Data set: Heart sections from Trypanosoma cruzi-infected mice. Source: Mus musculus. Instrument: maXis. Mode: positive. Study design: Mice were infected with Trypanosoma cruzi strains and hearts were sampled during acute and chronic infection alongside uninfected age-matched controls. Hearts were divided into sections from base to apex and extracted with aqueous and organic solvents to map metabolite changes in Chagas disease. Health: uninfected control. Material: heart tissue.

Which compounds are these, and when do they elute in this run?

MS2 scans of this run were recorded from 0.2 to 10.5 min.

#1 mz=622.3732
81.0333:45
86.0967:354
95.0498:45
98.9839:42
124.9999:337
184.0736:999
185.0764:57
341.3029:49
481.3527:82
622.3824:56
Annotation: Ion formula C30H57NO10P+; adduct and structure open. tR 3.4 min.
Peak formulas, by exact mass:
- m/z 481.3527 C28H49O6+
- m/z 98.9839 H4O4P+
- m/z 95.0498 C6H7O+
- m/z 86.0967 C5H12N+
- m/z 81.0333 C5H5O+

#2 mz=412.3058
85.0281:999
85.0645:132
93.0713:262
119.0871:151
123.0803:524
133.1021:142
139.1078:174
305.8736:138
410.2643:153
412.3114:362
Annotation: Ion formula C23H42NO5+; adduct and structure open. tR 2.7 min.
Peak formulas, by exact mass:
- m/z 133.1021 C10H13+
- m/z 123.0803 C8H11O+
- m/z 85.0645 C5H9O+
- m/z 85.0281 C4H5O2+

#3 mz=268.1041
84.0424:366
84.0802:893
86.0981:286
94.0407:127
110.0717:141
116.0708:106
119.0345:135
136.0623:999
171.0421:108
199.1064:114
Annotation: Best ion formula, uncertain: C10H14N5O4+. tR 2.2 min.
Peak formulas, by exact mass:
- m/z 199.1064 C7H13N5O2+•
- m/z 171.0421 C9H5N3O+•
- m/z 136.0623 C5H6N5+
- m/z 116.0708 C5H10NO2+
- m/z 110.0717 C5H8N3+
- m/z 94.0407 C4H4N3+
- m/z 84.0802 C5H10N+

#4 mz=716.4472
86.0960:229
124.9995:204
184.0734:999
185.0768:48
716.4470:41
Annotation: Ion formula C35H68NNaO10P+; adduct and structure open. This ion alone may not settle the call. tR 3.5 min.
Peak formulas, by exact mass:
- m/z 716.4470 precursor
- m/z 86.0960 C5H12N+

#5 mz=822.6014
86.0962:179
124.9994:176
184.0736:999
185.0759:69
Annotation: Ion formula C47H85NO8P+; adduct and structure open. tR 6.1 min.
Peak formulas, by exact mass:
- m/z 86.0962 C5H12N+

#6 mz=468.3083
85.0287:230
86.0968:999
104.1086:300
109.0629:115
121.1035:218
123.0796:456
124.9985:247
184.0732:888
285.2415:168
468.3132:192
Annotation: Ion formula C22H47NO7P+; adduct and structure open. tR 2.8 min.
Peak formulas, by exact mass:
- m/z 468.3132 precursor
- m/z 285.2415 C17H33O3+
- m/z 123.0796 C8H11O+
- m/z 86.0968 C5H12N+
- m/z 85.0287 C4H5O2+

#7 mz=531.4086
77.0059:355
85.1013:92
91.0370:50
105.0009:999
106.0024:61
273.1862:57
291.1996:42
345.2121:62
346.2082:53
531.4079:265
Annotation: Likely formula C30H58O5S ([M+H]+, ion C30H59O5S+). tR 5.6 min.
Peak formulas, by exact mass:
- m/z 531.4079 precursor
- m/z 291.1996 C15H31O3S+
- m/z 273.1862 C18H25O2+
- m/z 105.0009 C3H5O2S+
- m/z 85.1013 C6H13+
- m/z 77.0059 C2H5OS+
Structure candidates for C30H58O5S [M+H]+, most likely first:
- Didodecyl 3,3'-sulphinylbispropionate, CCCCCCCCCCCCOC(=O)CC[S+]([O-])CCC(=O)OCCCCCCCCCCCC, p=0.44
- CCCCCCCCCCCCOC(=O)CCSCCC(=O)OCCCCCCC(O)CCCCC, p=0.04
- CCCCCCCCCCCCOC(=O)CCSCC(O)C(=O)OCCCCCCCCCCCC, p=0.03
- CCCCCCCCCCCCOC(=O)CCSCCC(=O)OCCCCCCCCCCCCO (in silico), p=0.03
- none of these, p=0.46

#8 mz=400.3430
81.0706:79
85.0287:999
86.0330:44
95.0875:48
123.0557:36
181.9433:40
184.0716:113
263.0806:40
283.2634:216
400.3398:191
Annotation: Ion formula C23H46NO4+; adduct and structure open. tR 3.1 min.
Peak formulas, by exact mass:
- m/z 400.3398 precursor
- m/z 283.2634 C18H35O2+
- m/z 85.0287 C4H5O2+
- m/z 81.0706 C6H9+

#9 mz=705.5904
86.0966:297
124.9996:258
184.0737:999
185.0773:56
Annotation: [M+H]+ of SM 34:0;O2, C39H81N2O6P (rule-based lipid annotation). Only the total of carbons and double bonds is known. tR 5.3 min.
Peak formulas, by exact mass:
- m/z 86.0966 C5H12N+

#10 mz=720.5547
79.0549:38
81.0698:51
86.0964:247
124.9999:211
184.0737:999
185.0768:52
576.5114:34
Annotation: Fragments are those of a phosphatidylcholine. Mass fits PC 31:0, C39H78NO8P, as [M+H]+. tR 5.8 min.
Peak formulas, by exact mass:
- m/z 86.0964 C5H12N+
- m/z 81.0698 C6H9+

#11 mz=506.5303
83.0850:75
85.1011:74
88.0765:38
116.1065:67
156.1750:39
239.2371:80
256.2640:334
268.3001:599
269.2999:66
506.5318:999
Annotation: Likely formula C34H67NO ([M+H]+, ion C34H68NO+). tR 7.1 min.
Peak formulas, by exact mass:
- m/z 506.5318 precursor
- m/z 268.3001 C18H38N+
- m/z 256.2640 C16H34NO+
- m/z 239.2371 C16H31O+
- m/z 156.1750 C10H22N+
- m/z 116.1065 C6H14NO+
- m/z 88.0765 C4H10NO+
- m/z 85.1011 C6H13+
- m/z 83.0850 C6H11+
Structure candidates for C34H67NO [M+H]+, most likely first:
- N-[(Z)-octadec-9-enyl]hexadecanamide, CCCCCCCCC=CCCCCCCCCNC(=O)CCCCCCCCCCCCCCC, p=0.45
- none of these, p=0.55

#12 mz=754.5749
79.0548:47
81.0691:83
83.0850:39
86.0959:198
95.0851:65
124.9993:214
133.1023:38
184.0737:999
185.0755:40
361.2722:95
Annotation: Ion formula C43H81NO7P+; adduct and structure open. tR 7.8 min.
Peak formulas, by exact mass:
- m/z 361.2722 C23H37O3+
- m/z 95.0851 C7H11+
- m/z 86.0959 C5H12N+
- m/z 81.0691 C6H9+
- m/z 79.0548 C6H7+

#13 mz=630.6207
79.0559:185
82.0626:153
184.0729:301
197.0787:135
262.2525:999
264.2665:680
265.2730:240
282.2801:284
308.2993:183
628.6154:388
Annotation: Cer 42:2;O2, C42H81NO3, [M+H-H2O]+; ceramide by its class-specific fragments. tR 7.5 min.
Peak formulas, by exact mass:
- m/z 282.2801 C18H36NO+
- m/z 262.2525 C18H32N+

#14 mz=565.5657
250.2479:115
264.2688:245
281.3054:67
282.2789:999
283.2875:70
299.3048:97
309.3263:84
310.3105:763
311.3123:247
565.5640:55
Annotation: Likely formula C36H72N2O2 ([M+H]+, ion C36H73N2O2+). tR 6.7 min.
Peak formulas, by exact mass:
- m/z 310.3105 C20H40NO+
- m/z 309.3263 C20H41N2+
- m/z 299.3048 C18H39N2O+
- m/z 282.2789 C18H36NO+
- m/z 264.2688 C18H34N+
Structure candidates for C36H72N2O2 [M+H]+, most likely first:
- N-[2-(hexadecanoylamino)ethyl]octadecanamide, CCCCCCCCCCCCCCCCCC(=O)NCCNC(=O)CCCCCCCCCCCCCCC, p=0.57
- none of these, p=0.43

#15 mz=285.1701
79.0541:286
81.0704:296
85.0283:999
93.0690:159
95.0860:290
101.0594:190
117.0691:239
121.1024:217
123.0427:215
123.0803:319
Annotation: Ion formula C15H25O5+; adduct and structure open. tR 2.4 min.
Peak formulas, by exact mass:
- m/z 123.0803 C8H11O+
- m/z 117.0691 C9H9+
- m/z 101.0594 C5H9O2+
- m/z 95.0860 C7H11+
- m/z 93.0690 C7H9+
- m/z 85.0283 C4H5O2+
- m/z 81.0704 C6H9+
- m/z 79.0541 C6H7+

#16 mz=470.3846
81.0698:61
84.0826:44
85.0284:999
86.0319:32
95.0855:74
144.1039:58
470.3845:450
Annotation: Ion formula C27H52NO5+; adduct and structure open. Class: Fatty Acyls. tR 3.1 min.
Peak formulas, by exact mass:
- m/z 470.3845 precursor
- m/z 95.0855 C7H11+
- m/z 85.0284 C4H5O2+
- m/z 81.0698 C6H9+

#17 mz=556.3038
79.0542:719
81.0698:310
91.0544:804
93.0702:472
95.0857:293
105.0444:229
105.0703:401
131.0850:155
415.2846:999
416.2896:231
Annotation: Ion formula C28H47NO8P+; adduct and structure open. tR 3.1 min.
Peak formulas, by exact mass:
- m/z 415.2846 C26H39O4+
- m/z 131.0850 C10H11+
- m/z 105.0703 C8H9+
- m/z 95.0857 C7H11+
- m/z 93.0702 C7H9+
- m/z 91.0544 C7H7+
- m/z 81.0698 C6H9+
- m/z 79.0542 C6H7+

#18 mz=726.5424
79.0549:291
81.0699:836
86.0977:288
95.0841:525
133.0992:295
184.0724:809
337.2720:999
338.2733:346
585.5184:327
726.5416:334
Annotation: Best ion formula, uncertain: C41H77NO7P+. Class: Glycerophospholipids. tR 6.3 min.
Peak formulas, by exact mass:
- m/z 726.5416 precursor
- m/z 337.2720 C21H37O3+
- m/z 81.0699 C6H9+
- m/z 79.0549 C6H7+

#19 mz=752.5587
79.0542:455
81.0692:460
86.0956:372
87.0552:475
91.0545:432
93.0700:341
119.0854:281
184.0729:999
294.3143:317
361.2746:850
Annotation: Ion formula C43H79NO7P+; adduct and structure open. Class: Glycerophospholipids. tR 7.2 min.
Peak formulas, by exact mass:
- m/z 361.2746 C23H37O3+
- m/z 294.3143 C20H40N+
- m/z 119.0854 C9H11+
- m/z 93.0700 C7H9+
- m/z 91.0545 C7H7+
- m/z 86.0956 C5H12N+
- m/z 81.0692 C6H9+
- m/z 79.0542 C6H7+

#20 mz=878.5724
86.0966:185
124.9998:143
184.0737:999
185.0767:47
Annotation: Lipid: PC 44:12 (C52H80NO8P, [M+H]+). Sum composition; the individual chains are not resolved. tR 5.1 min.
Peak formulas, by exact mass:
- m/z 86.0966 C5H12N+

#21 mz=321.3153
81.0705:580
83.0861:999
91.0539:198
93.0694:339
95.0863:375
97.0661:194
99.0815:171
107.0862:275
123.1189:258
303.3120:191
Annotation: Ion formula C22H41O+; adduct and structure open. tR 4.8 min.
Peak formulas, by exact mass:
- m/z 107.0862 C8H11+
- m/z 95.0863 C7H11+
- m/z 93.0694 C7H9+
- m/z 91.0539 C7H7+
- m/z 83.0861 C6H11+
- m/z 81.0705 C6H9+

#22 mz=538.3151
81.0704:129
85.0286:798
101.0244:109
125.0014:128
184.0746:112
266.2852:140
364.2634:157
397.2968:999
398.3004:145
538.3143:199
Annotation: Ion formula C25H49NO9P+; adduct and structure open. tR 3.1 min.
Peak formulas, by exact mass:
- m/z 538.3143 precursor
- m/z 397.2968 C23H41O5+
- m/z 266.2852 C18H36N+
- m/z 85.0286 C4H5O2+
- m/z 81.0704 C6H9+

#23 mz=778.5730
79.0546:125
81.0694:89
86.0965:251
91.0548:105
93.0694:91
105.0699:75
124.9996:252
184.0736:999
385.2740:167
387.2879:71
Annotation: Best ion formula, uncertain: C45H81NO7P+. tR 6.9 min.
Peak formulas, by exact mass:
- m/z 387.2879 C25H39O3+
- m/z 385.2740 C25H37O3+
- m/z 105.0699 C8H9+
- m/z 93.0694 C7H9+
- m/z 91.0548 C7H7+
- m/z 86.0965 C5H12N+
- m/z 81.0694 C6H9+
- m/z 79.0546 C6H7+

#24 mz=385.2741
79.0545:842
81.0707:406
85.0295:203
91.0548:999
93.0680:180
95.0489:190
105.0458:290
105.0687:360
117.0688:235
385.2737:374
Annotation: Ion formula C25H37O3+; adduct and structure open. tR 2.9 min.
Peak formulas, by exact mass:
- m/z 385.2737 precursor
- m/z 95.0489 C6H7O+
- m/z 91.0548 C7H7+
- m/z 81.0707 C6H9+
- m/z 79.0545 C6H7+

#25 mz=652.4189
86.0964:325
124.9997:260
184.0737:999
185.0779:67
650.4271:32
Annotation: Ion formula C32H63NO10P+; adduct and structure open. tR 3.6 min.
Peak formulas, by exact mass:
- m/z 86.0964 C5H12N+

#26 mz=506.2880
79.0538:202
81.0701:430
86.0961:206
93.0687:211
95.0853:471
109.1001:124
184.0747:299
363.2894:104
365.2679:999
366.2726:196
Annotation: Ion formula C24H45NO8P+; adduct and structure open. Class: Glycerophospholipids. tR 3.0 min.
Peak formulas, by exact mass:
- m/z 365.2679 C22H37O4+
- m/z 363.2894 C23H39O3+
- m/z 95.0853 C7H11+
- m/z 86.0961 C5H12N+
- m/z 81.0701 C6H9+
- m/z 79.0538 C6H7+

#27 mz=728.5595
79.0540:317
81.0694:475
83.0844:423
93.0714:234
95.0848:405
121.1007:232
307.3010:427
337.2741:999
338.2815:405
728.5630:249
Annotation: Ion formula C41H79NO7P+; adduct and structure open. tR 7.9 min.
Peak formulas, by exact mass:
- m/z 728.5630 precursor
- m/z 338.2815 C17H41NO3P+
- m/z 337.2741 C21H37O3+
- m/z 307.3010 C21H39O+
- m/z 121.1007 C9H13+
- m/z 95.0848 C7H11+
- m/z 81.0694 C6H9+
- m/z 79.0540 C6H7+
